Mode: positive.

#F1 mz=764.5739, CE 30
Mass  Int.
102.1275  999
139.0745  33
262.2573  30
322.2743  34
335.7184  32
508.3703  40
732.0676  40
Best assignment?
No confident match or formula. tR 26.1 min.

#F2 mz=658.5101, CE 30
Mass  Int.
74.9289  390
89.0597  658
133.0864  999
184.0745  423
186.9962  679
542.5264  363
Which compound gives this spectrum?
Unassigned. tR 26.4 min.

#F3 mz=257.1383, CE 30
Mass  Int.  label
102.0310  999
113.0604  947  C6H9O2+
Identity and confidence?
Composition C13H21O5+; not identified further. Another ion of the same compound would help confirm this. tR 26.9 min.

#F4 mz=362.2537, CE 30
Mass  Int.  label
74.0964  515  C4H12N+
97.0650  869  C6H9O+
99.0440  999  C5H7O2+
101.0597  611  C5H9O2+
104.9929  645
113.0598  761  C6H9O2+
270.8717  392
Which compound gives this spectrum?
Composition C18H36NO6+; not identified further. tR 27.0 min.

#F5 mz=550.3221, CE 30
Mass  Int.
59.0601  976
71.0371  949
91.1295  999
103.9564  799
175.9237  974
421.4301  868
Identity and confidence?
No annotation. tR 27.1 min.

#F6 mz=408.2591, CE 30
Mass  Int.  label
57.0334  248  C3H5O+
59.0492  231  C3H7O+
88.1121  250
97.0647  999  C6H9O+
99.0439  852  C5H7O2+
101.0596  561  C5H9O2+
111.0804  381  C7H11O+
113.0596  660  C6H9O2+
115.0751  410  C6H11O2+
123.0803  458  C8H11O+
What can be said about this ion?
Composition C19H38NO8+; not identified further. tR 27.2 min.

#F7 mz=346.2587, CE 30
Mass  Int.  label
54.0698  591
88.1121  688  C5H14N+
89.0526  608
97.0654  636  C6H9O+
113.0598  999  C6H9O2+
Best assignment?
Composition C18H36NO5+; not identified further. tR 27.3 min.

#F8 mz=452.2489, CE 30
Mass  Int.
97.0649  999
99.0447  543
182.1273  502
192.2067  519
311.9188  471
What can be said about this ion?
No annotation. tR 27.4 min.

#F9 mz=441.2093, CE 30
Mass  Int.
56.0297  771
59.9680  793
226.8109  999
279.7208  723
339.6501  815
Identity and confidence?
No annotation. tR 27.4 min.

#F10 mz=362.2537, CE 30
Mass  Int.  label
59.0491  552  C3H7O+
74.0964  457  C4H12N+
97.0650  943  C6H9O+
99.0440  999  C5H7O2+
101.0599  447  C5H9O2+
104.9922  701
113.0604  528  C6H9O2+
115.0749  457  C6H11O2+
133.8700  351
298.8463  378
Annotation?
Composition C18H36NO6+; not identified further. tR 27.6 min.

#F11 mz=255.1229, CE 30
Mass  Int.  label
61.0931  634
65.9973  847
111.0439  999  C6H7O2+
115.8689  720
121.1014  846  C9H13+
167.1067  915  C10H15O2+ (loss of C3H4O3)
What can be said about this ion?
Composition C13H19O5+; not identified further. Another ion of the same compound would help confirm this. tR 27.7 min.

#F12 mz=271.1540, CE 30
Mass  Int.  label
111.0440  999  C6H7O2+
167.1072  681  C10H15O2+
209.1174  423  C12H17O3+ (loss of C2H6O2)
219.1027  490
255.1242  581
Best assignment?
Composition C14H23O5+; not identified further. Another ion of the same compound would help confirm this. tR 28.1 min.

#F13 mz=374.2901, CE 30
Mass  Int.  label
51.9827  379
74.0968  802  C4H12N+
88.1121  999  C5H14N+
123.0800  444  C8H11O+
166.8019  483
169.0864  443  C9H13O3+
233.9220  414
324.2558  415
Best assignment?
Composition C20H40NO5+; not identified further. tR 28.2 min.

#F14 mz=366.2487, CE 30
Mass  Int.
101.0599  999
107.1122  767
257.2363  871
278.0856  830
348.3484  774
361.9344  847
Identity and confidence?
Unassigned. tR 28.3 min.

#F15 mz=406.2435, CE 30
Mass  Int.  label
59.0602  267
74.0963  227
88.1119  999
97.0647  485  C6H9O+
99.0439  478  C5H7O2+
101.0595  312  C5H9O2+
113.0594  302  C6H9O2+
115.0752  288  C6H11O2+
123.0801  406  C8H11O+
169.0853  332  C9H13O3+
What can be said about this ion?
Ion formula probably C19H36NO8+. tR 28.3 min.

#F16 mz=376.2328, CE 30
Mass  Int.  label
55.0542  429  C4H7+
74.0447  414
74.0965  445  C4H12N+
88.1120  572  C5H14N+
97.0649  619  C6H9O+
99.0439  858  C5H7O2+
113.0594  699  C6H9O2+
123.0800  999  C8H11O+
153.8194  419
157.0856  515  C8H13O3+
What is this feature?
Ion formula probably C18H34NO7+. tR 29.9 min.

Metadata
Organism: Caenorhabditis elegans
Mass spectrometer: Thermo Orbitrap ID-X Tribrid
Time: day 1 adult
Medium: NGM plates with OP50, 51 mM NaCl
Material: whole worms (day 1 adults)
Method: positive mode lipidomics, C18
Genotype: osm-8(dr170) mutant
Run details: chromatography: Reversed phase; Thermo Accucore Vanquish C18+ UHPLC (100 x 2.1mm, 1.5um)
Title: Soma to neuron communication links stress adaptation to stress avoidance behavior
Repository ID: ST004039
